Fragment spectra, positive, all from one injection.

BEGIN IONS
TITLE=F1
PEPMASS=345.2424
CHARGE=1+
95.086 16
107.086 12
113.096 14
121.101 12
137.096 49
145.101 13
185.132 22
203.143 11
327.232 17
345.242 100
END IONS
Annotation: Peaks explained: 327.232 C22H31O2+, 185.132 C14H17+, 137.096 C9H13O+. Composition C22H33O3+; not identified further. Observed at 386 s.
Possible structures (probability): CC(=O)C1(O)CCC2C3CC(O)C4(C)CC(=O)CCC4(C)C3CCC21C as [M+H-H2O]+ (7%); Medrysone, CC(=O)C1CCC2C3CC(C)C4=CC(=O)CCC4(C)C3C(O)CC12C as [M+H]+ (3%); something else (90%)

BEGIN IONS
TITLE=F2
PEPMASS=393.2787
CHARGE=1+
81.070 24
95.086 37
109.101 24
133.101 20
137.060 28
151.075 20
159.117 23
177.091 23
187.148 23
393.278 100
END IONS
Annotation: Best ion formula, uncertain: C27H37O2+. Possibly formed in the source. Observed at 387 s.

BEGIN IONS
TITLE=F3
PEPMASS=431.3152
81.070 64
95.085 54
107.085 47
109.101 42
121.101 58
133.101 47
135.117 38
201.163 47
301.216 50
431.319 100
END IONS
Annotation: No confident match or formula. Observed at 388 s.

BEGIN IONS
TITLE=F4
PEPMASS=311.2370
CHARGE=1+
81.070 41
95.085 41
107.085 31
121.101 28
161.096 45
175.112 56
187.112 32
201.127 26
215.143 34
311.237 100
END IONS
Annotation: Peaks explained: 175.112 C12H15O+, 161.096 C11H13O+. Composition C22H31O+; not identified further. Observed at 389 s.

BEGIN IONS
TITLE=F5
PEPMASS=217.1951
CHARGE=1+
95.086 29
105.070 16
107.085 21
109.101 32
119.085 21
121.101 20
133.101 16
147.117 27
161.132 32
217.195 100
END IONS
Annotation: Composition C16H25+; not identified further. Observed at 389 s.

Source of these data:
Source given for the study: environmental samples
MS platform: Q Exactive
Method: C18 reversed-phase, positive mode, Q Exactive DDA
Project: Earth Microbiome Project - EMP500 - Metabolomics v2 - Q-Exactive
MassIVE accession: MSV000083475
